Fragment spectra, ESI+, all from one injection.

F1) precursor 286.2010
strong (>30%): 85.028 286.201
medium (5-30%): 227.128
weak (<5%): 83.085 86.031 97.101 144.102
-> Fragments are those of a acylcarnitine. Mass fits CAR 8:1, C15H27NO4, as [M+H]+. tR 3.8 min.
Assigned peaks: 286.201: precursor; 144.102: C7H14NO2+; 97.101: C7H13+; 85.028: C4H5O2+; 83.085: C6H11+

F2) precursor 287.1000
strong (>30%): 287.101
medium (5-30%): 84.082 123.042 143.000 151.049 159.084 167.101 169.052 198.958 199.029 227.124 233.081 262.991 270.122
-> No annotation. tR 2.4 min.

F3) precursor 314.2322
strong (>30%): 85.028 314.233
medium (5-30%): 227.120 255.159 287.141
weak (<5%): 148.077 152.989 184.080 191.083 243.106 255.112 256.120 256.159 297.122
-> Level 3: CAR 10:1 | C17H31NO4 | [M+H]+. tR 5.1 min.
Assigned peaks: 314.233: precursor; 85.028: C4H5O2+

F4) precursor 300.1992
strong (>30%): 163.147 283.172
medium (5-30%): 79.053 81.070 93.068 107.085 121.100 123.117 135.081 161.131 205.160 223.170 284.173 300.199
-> Ion formula C16H30NO2S+; adduct and structure open. tR 5.8 min.
Assigned peaks: 300.199: precursor; 283.172: C16H27O2S+; 205.160: C11H25OS+; 163.147: C12H19+; 161.131: C12H17+; 123.117: C9H15+; 107.085: C8H11+; 81.070: C6H9+; 79.053: C6H7+

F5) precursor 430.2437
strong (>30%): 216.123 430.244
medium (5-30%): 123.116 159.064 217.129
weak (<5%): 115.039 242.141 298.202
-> C21H36NO8+; most likely C21H35NO8 as [M+H]+. No structure assigned. Class: Carboxylic acids and derivatives. tR 3.4 min.
Structure candidates for C21H35NO8 [M+H]+, most likely first: COC(=O)CCC(=O)OCCN1C(C)(C)CC(OC(=O)CCC(=O)OC)CC1(C)C (54%); none of these (46%)
Assigned peaks: 430.244: precursor; 216.123: C10H18NO4+; 159.064: C7H11O4+; 123.116: C9H15+; 115.039: C5H7O3+

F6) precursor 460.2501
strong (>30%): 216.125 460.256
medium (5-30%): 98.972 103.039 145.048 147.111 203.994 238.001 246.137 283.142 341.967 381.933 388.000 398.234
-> No confident match or formula. tR 3.0 min.

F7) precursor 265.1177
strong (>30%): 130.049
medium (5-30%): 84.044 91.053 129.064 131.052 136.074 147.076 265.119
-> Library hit: Phenylacetylglutamine; C13H16N2O4; [M+H]+; NC(=O)CCC(NC(=O)Cc1ccccc1)C(=O)O. (Organic acids and derivatives > Carboxylic acids and derivatives). tR 2.4 min.
Assigned peaks: 265.119: precursor; 147.076: C5H11N2O3+ from *NC(CCC(N)=O)C(=O)O; 136.074: C8H10NO+ from *NC(=O)Cc1ccccc1; 130.049: C5H8NO3+ from *C(CCC(N)=O)C(=O)O; 129.064: C5H9N2O2+; 91.053: C7H7+ benzyl/tropylium; 84.044: C4H6NO+

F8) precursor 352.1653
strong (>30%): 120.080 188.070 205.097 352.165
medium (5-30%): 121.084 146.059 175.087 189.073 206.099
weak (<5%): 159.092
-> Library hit: H-phe-trp-oh; C20H21N3O3; [M+H]+; NC(Cc1ccccc1)C(=O)NC(Cc1c[nH]c2ccccc12)C(=O)O. (Organic acids and derivatives / Carboxylic acids and derivatives). tR 3.3 min.
Assigned peaks: 352.165: precursor; 205.097: C11H13N2O2+ from *NC(Cc1c[nH]c2ccccc12)C(=O)O; 188.070: C11H10NO2+ from *C(Cc1c[nH]c2ccccc12)C(=O)O; 146.059: C9H8NO+; 120.080: C8H10N+ phenylalanine immonium

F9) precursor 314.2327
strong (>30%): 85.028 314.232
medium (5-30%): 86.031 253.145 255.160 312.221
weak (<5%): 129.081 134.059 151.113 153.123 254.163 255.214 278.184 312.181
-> Ion formula C17H32NO4+; adduct and structure open. Class: Fatty Acyls. tR 5.0 min.
Assigned peaks: 314.232: precursor; 134.059: C8H8NO+; 85.028: C4H5O2+

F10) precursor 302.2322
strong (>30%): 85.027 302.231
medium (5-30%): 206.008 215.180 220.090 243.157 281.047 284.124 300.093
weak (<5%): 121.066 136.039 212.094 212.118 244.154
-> Ion formula C16H32NO4+; adduct and structure open. Class: Fatty Acyls. tR 4.7 min.
Assigned peaks: 302.231: precursor; 244.154: C12H22NO4+; 85.027: C4H5O2+

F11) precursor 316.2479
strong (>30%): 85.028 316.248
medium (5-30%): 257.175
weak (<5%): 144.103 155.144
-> [M+H]+ of CAR 10:0, C17H33NO4 (rule-based lipid annotation). tR 5.5 min.
Assigned peaks: 316.248: precursor; 257.175: C14H25O4+; 85.028: C4H5O2+

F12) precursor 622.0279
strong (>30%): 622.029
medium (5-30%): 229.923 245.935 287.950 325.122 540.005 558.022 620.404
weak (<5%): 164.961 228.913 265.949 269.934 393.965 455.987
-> Unassigned. tR 5.9 min.

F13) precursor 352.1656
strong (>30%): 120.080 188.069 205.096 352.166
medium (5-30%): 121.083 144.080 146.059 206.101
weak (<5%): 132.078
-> C20H21N3O3, [M+H]+: H-phe-trp-oh or an isomer (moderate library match). NC(Cc1ccccc1)C(=O)NC(Cc1c[nH]c2ccccc12)C(=O)O. (Carboxylic acids and derivatives). tR 3.3 min.
Assigned peaks: 352.166: precursor; 205.096: C11H13N2O2+; 188.069: C11H10NO2+; 146.059: C9H8NO+; 120.080: C8H10N+

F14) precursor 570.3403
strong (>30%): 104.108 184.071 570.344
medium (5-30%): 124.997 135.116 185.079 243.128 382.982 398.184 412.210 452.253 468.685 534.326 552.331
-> Not annotated. tR 4.4 min.

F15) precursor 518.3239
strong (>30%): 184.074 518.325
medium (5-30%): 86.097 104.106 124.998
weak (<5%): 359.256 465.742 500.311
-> Fragments are those of a lysophosphatidylcholine. Mass fits LPC 18:3, C26H48NO7P, as [M+H]+. tR 6.1 min.
Assigned peaks: 518.325: precursor; 500.311: C26H47NO6P+; 359.256: C23H35O3+; 124.998: C2H6O4P+; 104.106: C5H14NO+

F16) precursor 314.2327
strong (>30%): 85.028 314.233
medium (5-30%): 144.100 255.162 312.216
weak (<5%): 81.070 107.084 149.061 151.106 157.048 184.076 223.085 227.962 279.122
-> Ion formula C17H32NO4+; adduct and structure open. Class: Fatty Acyls. tR 5.0 min.
Assigned peaks: 314.233: precursor; 157.048: C7H9O4+; 85.028: C4H5O2+; 81.070: C6H9+

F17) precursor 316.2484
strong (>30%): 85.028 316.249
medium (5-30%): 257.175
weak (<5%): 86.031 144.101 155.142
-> [M+H]+ of CAR 10:0, C17H33NO4 (rule-based lipid annotation). Branching and the place of the chain on the backbone are not determined. tR 5.6 min.
Assigned peaks: 316.249: precursor; 155.142: C10H19O+; 144.101: C7H14NO2+; 85.028: C4H5O2+

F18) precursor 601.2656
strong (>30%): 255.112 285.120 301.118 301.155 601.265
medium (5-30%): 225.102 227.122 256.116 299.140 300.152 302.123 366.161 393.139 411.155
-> C33H37N4O7+; most likely C33H36N4O7 as [M+H]+. No structure assigned. Class: Tetrapyrroles and derivatives. tR 3.9 min.
Assigned peaks: 601.265: precursor; 411.155: C25H21N3O3+•; 393.139: C17H21N4O7+; 366.161: C26H22O2+•; 299.140: C20H17N3+•; 285.120: C13H19NO6+•; 255.112: C15H15N2O2+; 227.122: C7H19N2O6+; 225.102: C14H13N2O+

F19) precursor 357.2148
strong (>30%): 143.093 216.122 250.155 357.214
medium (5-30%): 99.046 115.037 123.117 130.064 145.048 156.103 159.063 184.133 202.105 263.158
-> Unassigned. tR 3.5 min.

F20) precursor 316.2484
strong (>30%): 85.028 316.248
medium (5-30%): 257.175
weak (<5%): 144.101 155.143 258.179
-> Lipid: CAR 10:0 (C17H33NO4, [M+H]+). tR 5.6 min.
Assigned peaks: 316.248: precursor; 155.143: C10H19O+; 144.101: C7H14NO2+; 85.028: C4H5O2+

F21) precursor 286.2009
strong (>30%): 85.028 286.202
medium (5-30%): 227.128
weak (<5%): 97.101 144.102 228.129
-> Ion formula C15H28NO4+; adduct and structure open. Class: Fatty Acyls. tR 3.8 min.
Assigned peaks: 286.202: precursor; 144.102: C7H14NO2+; 97.101: C7H13+; 85.028: C4H5O2+

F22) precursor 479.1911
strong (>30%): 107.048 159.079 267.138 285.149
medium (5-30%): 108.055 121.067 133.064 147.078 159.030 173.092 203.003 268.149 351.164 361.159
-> Ion formula C24H31O10+; adduct and structure open. tR 3.5 min.
Structure candidates for C24H30O10 [M+H]+, most likely first: Enterodiol glucuronide, O=C(O)C1OC(Oc2cccc(CC(CO)C(CO)Cc3cccc(O)c3)c2)C(O)C(O)C1O (15%); none of these (85%)
Assigned peaks: 267.138: C18H19O2+; 203.003: C3H7O10+; 159.079: C11H11O+; 133.064: C9H9O+; 107.048: C7H7O+

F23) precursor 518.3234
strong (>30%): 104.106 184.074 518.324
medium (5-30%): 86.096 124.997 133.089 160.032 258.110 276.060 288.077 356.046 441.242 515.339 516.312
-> lysophosphatidylcholine; LPC 18:3; C26H48NO7P; [M+H]+. tR 5.8 min.
Assigned peaks: 518.324: precursor; 258.110: C8H21NO6P+; 104.106: C5H14NO+; 86.096: C5H12N+

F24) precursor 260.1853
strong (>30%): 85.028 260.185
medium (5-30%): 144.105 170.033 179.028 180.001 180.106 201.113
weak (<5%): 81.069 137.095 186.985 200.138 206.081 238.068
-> Ion formula C13H26NO4+; adduct and structure open. tR 3.1 min.
Assigned peaks: 260.185: precursor; 137.095: C9H13O+; 85.028: C4H5O2+; 81.069: C6H9+

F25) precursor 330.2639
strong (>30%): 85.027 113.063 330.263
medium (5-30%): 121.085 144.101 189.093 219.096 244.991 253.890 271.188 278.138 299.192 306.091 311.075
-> CAR 11:0, C18H35NO4, [M+H]+; acylcarnitine by its class-specific fragments. Branching and the place of the chain on the backbone are not determined. tR 5.8 min.
Assigned peaks: 330.263: precursor; 144.101: C7H14NO2+; 121.085: C5H13O3+; 85.027: C4H5O2+

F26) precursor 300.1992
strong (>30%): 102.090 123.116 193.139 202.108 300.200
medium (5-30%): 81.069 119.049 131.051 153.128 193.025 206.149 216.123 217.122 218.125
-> No confident match or formula. tR 2.9 min.

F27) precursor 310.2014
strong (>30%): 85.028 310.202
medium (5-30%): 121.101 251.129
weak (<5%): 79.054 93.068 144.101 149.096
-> Ion formula C17H28NO4+; adduct and structure open. Class: Fatty Acyls. tR 4.4 min.
Assigned peaks: 310.202: precursor; 149.096: C10H13O+; 144.101: C7H14NO2+; 121.101: C9H13+; 85.028: C4H5O2+; 79.054: C6H7+

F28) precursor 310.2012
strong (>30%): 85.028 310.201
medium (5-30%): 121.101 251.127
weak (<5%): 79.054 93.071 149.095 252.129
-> [M+H]+ of CAR 10:3, C17H27NO4 (rule-based lipid annotation). tR 4.4 min.
Assigned peaks: 310.201: precursor; 251.127: C14H19O4+; 149.095: C10H13O+; 121.101: C9H13+; 85.028: C4H5O2+; 79.054: C6H7+

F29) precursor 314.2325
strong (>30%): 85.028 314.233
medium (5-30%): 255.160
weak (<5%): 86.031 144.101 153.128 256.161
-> Ion formula C17H32NO4+; adduct and structure open. Class: Fatty Acyls. tR 5.1 min.
Assigned peaks: 314.233: precursor; 144.101: C7H14NO2+; 85.028: C4H5O2+

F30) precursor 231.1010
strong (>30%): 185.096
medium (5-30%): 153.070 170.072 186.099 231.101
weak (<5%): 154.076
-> Ion formula C14H15O3+; adduct and structure open. Class: Naphthalenes. tR 5.7 min.
Assigned peaks: 231.101: precursor; 185.096: C13H13O+; 170.072: C12H10O+•; 153.070: C12H9+

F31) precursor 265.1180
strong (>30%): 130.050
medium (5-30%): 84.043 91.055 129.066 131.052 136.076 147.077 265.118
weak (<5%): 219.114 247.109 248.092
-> [M+H]+ of Phenylacetylglutamine (C13H16N2O4); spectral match. NC(=O)CCC(NC(=O)Cc1ccccc1)C(=O)O. Belongs to Organic acids and derivatives / Carboxylic acids and derivatives. tR 2.4 min.
Assigned peaks: 265.118: precursor; 136.076: C8H10NO+ from *NC(=O)Cc1ccccc1; 130.050: C5H8NO3+ from *C(CCC(N)=O)C(=O)O; 129.066: C5H9N2O2+; 91.055: C7H7+ benzyl/tropylium; 84.043: C4H6NO+

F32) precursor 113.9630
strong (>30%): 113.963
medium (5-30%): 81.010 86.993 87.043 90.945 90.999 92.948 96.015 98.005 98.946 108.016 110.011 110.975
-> Not annotated. tR 3.7 min.

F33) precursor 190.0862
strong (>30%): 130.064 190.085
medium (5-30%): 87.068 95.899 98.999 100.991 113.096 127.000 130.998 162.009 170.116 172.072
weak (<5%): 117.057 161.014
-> C11H12NO2+; most likely C11H11NO2 as [M+H]+. No structure assigned. tR 4.2 min.
Structure candidates for C11H11NO2 [M+H]+, most likely first: Indole-3-propionic acid, O=C(O)CCc1c[nH]c2ccccc12 (36%); none of these (64%)
Assigned peaks: 190.085: precursor; 130.064: C9H8N+

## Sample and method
Source: Homo sapiens
Mass spectrometer: maXis 4G
Preparation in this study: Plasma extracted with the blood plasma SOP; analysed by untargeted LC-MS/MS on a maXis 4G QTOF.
Material: blood plasma
Clinical group: healthy
Dataset: Nobel twin study blood plasma
